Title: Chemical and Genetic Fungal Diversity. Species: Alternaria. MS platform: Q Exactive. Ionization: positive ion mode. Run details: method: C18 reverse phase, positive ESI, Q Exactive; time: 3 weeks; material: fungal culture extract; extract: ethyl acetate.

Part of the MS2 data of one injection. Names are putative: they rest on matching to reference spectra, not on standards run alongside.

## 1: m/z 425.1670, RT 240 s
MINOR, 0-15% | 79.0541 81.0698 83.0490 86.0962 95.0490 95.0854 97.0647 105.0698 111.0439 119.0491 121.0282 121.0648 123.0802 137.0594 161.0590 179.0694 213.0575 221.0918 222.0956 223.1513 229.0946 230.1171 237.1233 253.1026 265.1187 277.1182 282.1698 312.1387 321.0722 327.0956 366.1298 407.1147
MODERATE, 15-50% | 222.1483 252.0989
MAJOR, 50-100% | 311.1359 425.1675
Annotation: Unknown.

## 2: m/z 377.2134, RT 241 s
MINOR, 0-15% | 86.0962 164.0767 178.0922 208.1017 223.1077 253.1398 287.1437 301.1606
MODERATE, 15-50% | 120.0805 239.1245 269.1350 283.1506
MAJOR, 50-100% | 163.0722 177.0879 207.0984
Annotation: Level 2: C14H28N6O6 | [M+H]+ | COCN(CO)c1nc(N(COC)COC)nc(N(COC)COC)n1.
Fragment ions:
  163.0722 = C6H7N6+
  177.0879 = C7H9N6+
  207.0984 = C8H11N6O+ loss of C6H18O5
  253.1398 = C9H21N2O6+ loss of C5H8N4
  283.1506 = C11H19N6O3+ loss of C3H10O3
  301.1606 = C11H21N6O4+ loss of C3H8O2

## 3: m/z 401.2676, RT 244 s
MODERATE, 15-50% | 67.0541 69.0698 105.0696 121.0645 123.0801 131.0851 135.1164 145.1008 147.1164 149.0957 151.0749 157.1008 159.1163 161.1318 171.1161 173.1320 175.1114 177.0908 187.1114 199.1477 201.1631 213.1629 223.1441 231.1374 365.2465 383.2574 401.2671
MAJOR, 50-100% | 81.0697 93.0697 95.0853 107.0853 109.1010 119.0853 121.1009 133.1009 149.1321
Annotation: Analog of terpestacin (CC1=CCC2(C)C(=O)C(=O)C(=C(C)CO)C2CCC(C)C(O)CCC(C)=CCC1); mass difference -2.0157, -H2. Ion C25H37O4+, neutral C25H36O4. Suggests two fewer hydrogens (one more ring or double bond). The scaffold is a hypothesis.
Fragment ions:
  81.0697 = C6H9+
  93.0697 = C7H9+
  95.0853 = C7H11+
  105.0696 = C8H9+
  107.0853 = C8H11+
  109.1010 = C8H13+
  119.0853 = C9H11+
  121.0645 = C8H9O+
  121.1009 = C9H13+
  123.0801 = C8H11O+
  131.0851 = C10H11+
  133.1009 = C10H13+
  135.1164 = C10H15+
  145.1008 = C11H13+
  147.1164 = C11H15+
  149.0957 = C10H13O+
  149.1321 = C11H17+
  151.0749 = C9H11O2+
  157.1008 = C12H13+
  159.1163 = C12H15+
  161.1318 = C12H17+
  171.1161 = C13H15+
  173.1320 = C13H17+
  175.1114 = C12H15O+
  177.0908 = C11H13O2+
  187.1114 = C13H15O+
  199.1477 = C15H19+
  365.2465 = C25H33O2+ loss of 2 H2O
  383.2574 = C25H35O3+ loss of H2O
  401.2671 = C25H37O4+ (precursor)

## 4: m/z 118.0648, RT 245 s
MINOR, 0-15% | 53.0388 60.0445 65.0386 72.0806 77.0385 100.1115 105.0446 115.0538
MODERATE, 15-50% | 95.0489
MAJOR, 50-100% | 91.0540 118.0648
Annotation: Composition C8H8N+; not identified further. (p = 1.00).
Fragment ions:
  53.0388 = C4H5+ loss of C4H3N
  91.0540 = C7H7+ loss of HCN
  118.0648 = C8H8N+ (precursor)

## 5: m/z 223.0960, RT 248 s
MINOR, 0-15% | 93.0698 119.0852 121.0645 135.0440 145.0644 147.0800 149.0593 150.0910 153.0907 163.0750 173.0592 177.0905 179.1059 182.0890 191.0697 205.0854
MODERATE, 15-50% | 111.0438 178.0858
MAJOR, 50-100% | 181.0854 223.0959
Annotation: Composition C12H15O4+; not identified further. (p = 1.00).
Fragment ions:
  111.0438 = C6H7O2+ loss of C6H8O2
  145.0644 = C10H9O+ loss of C2H6O3
  153.0907 = C9H13O2+ loss of C3H2O2
  181.0854 = C10H13O3+ loss of C2H2O
  205.0854 = C12H13O3+ loss of H2O
  223.0959 = C12H15O4+ (precursor)

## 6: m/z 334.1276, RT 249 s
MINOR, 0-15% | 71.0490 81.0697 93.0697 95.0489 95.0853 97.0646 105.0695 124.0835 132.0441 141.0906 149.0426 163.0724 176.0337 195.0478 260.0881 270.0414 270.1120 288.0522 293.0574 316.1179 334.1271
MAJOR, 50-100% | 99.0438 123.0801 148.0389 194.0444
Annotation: Composition C17H20NO6+; not identified further. (p = 0.96).
Fragment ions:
  71.0490 = C4H7O+
  81.0697 = C6H9+
  93.0697 = C7H9+
  95.0489 = C6H7O+
  95.0853 = C7H11+
  97.0646 = C6H9O+
  99.0438 = C5H7O2+
  123.0801 = C8H11O+
  148.0389 = C8H6NO2+ loss of C9H14O4
  176.0337 = C9H6NO3+ loss of C8H14O3
  194.0444 = C9H8NO4+ loss of C8H12O2
  334.1271 = C17H20NO6+ (precursor)

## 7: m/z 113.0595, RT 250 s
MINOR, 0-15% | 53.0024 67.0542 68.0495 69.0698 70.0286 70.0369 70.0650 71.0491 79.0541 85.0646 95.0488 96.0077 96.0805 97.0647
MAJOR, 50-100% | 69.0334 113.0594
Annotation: Composition C6H9O2+; not identified further. (p = 1.00).
Fragment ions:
  67.0542 = C5H7+ loss of CH2O2
  69.0334 = C4H5O+ loss of C2H4O
  69.0698 = C5H9+ loss of CO2
  71.0491 = C4H7O+ loss of C2H2O
  85.0646 = C5H9O+ loss of CO
  95.0488 = C6H7O+ loss of H2O
  113.0594 = C6H9O2+ (precursor)
Structure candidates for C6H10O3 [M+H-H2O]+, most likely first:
  0.39 (Hydroxyethyl)methacrylate, C=C(C)C(=O)OCCO
  0.61 not listed

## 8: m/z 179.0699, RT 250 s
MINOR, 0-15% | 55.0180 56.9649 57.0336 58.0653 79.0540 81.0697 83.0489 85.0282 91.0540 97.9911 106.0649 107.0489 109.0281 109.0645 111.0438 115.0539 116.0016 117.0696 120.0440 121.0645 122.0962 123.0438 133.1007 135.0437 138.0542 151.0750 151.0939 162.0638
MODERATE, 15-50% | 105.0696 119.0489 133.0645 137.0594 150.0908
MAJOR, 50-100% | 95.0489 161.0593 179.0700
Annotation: C10H11O3+; most likely C10H10O3 as [M+H]+. No structure assigned. (p = 0.86).
Fragment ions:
  55.0180 = C3H3O+ loss of C7H8O2
  57.0336 = C3H5O+ loss of C7H6O2
  79.0540 = C6H7+ loss of C4H4O3
  81.0697 = C6H9+ loss of C4H2O3
  83.0489 = C5H7O+ loss of C5H4O2
  85.0282 = C4H5O2+ loss of C6H6O
  91.0540 = C7H7+ loss of C3H4O3
  95.0489 = C6H7O+ loss of C4H4O2
  105.0696 = C8H9+ loss of C2H2O3
  107.0489 = C7H7O+ loss of C3H4O2
  109.0281 = C6H5O2+ loss of C4H6O
  109.0645 = C7H9O+ loss of C3H2O2
  111.0438 = C6H7O2+ loss of C4H4O
  115.0539 = C9H7+ loss of CH2O2 + H2O
  117.0696 = C9H9+ loss of CH2O3
  119.0489 = C8H7O+ loss of C2H4O2
  121.0645 = C8H9O+ loss of C2H2O2
  123.0438 = C7H7O2+ loss of C3H4O
  133.0645 = C9H9O+ loss of CH2O2
  135.0437 = C8H7O2+ loss of C2H4O
  137.0594 = C8H9O2+ loss of C2H2O
  151.0750 = C9H11O2+ loss of CO
  161.0593 = C10H9O2+ loss of H2O
  179.0700 = C10H11O3+ (precursor)

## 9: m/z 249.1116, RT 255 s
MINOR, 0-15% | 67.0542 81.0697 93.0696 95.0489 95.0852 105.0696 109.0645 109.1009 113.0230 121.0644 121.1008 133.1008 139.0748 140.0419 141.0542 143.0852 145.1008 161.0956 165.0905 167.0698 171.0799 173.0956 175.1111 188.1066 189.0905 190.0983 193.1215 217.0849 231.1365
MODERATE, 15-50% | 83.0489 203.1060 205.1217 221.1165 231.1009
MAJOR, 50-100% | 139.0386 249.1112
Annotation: Composition C14H17O4+; not identified further. (p = 1.00).
Fragment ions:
  67.0542 = C5H7+ loss of C9H10O4
  81.0697 = C6H9+ loss of C8H8O4
  83.0489 = C5H7O+ loss of C9H10O3
  93.0696 = C7H9+ loss of C7H8O4
  95.0489 = C6H7O+ loss of C8H10O3
  95.0852 = C7H11+ loss of C7H6O4
  105.0696 = C8H9+ loss of C6H8O4
  109.0645 = C7H9O+ loss of C7H8O3
  109.1009 = C8H13+ loss of C6H4O4
  113.0230 = C5H5O3+ loss of C9H12O
  121.0644 = C8H9O+ loss of C6H8O3
  121.1008 = C9H13+ loss of C5H4O4
  133.1008 = C10H13+ loss of C4H4O4
  139.0386 = C7H7O3+ loss of C7H10O
  139.0748 = C8H11O2+ loss of C6H6O2
  141.0542 = C7H9O3+ loss of C7H8O
  143.0852 = C11H11+ loss of C3H6O4
  145.1008 = C11H13+ loss of C3H4O4
  161.0956 = C11H13O+ loss of C3H4O3
  165.0905 = C10H13O2+ loss of C4H4O2
  167.0698 = C9H11O3+ loss of C5H6O
  171.0799 = C12H11O+ loss of C2H6O3
  173.0956 = C12H13O+ loss of C2H4O3
  175.1111 = C12H15O+ loss of C2H2O3
  189.0905 = C12H13O2+ loss of C2H4O2
  193.1215 = C12H17O2+ loss of C2O2
  203.1060 = C13H15O2+ loss of CH2O2
  205.1217 = C13H17O2+ loss of CO2
  217.0849 = C13H13O3+ loss of CH4O
  221.1165 = C13H17O3+ loss of CO
  231.1009 = C14H15O3+ loss of H2O
  249.1112 = C14H17O4+ (precursor)

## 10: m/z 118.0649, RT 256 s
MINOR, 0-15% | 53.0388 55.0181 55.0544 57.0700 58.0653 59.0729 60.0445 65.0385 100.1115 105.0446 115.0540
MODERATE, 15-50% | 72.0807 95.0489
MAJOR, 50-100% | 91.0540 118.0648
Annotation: Composition C8H8N+; not identified further. (p = 1.00).
Fragment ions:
  53.0388 = C4H5+ loss of C4H3N
  91.0540 = C7H7+ loss of HCN
  118.0648 = C8H8N+ (precursor)

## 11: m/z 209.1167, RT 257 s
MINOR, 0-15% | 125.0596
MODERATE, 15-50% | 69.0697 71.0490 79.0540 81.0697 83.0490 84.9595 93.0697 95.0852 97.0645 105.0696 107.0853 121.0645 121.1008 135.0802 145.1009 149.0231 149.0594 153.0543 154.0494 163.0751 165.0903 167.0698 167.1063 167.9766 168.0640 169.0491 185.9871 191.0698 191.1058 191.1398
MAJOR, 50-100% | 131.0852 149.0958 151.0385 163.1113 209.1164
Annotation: Precursor ion composition C12H17O3+; no structure assigned.
Fragment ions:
  69.0697 = C5H9+ loss of C7H8O3
  71.0490 = C4H7O+ loss of C8H10O2
  79.0540 = C6H7+ loss of C6H10O3
  81.0697 = C6H9+ loss of C6H8O3
  83.0490 = C5H7O+ loss of C7H10O2
  93.0697 = C7H9+ loss of C5H8O3
  95.0852 = C7H11+ loss of C5H6O3
  97.0645 = C6H9O+ loss of C6H8O2
  105.0696 = C8H9+ loss of C4H8O3
  107.0853 = C8H11+ loss of C4H6O3
  121.0645 = C8H9O+ loss of C4H8O2
  121.1008 = C9H13+ loss of C3H4O3
  125.0596 = C7H9O2+ loss of C5H8O
  131.0852 = C10H11+ loss of C2H6O3
  135.0802 = C9H11O+ loss of C3H6O2
  145.1009 = C11H13+ loss of CH2O2 + H2O
  149.0594 = C9H9O2+ loss of C3H8O
  149.0958 = C10H13O+ loss of C2H4O2
  151.0385 = C8H7O3+ loss of C4H10
  153.0543 = C8H9O3+ loss of C4H8
  163.0751 = C10H11O2+ loss of C2H6O
  163.1113 = C11H15O+ loss of CH2O2
  165.0903 = C10H13O2+ loss of C2H4O
  167.0698 = C9H11O3+ loss of C3H6
  167.1063 = C10H15O2+ loss of C2H2O
  191.1058 = C12H15O2+ loss of H2O
  209.1164 = C12H17O3+ (precursor)

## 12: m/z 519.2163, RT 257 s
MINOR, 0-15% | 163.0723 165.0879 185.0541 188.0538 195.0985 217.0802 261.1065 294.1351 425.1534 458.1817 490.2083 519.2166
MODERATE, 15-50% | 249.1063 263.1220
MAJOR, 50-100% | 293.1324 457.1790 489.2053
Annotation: Unknown.
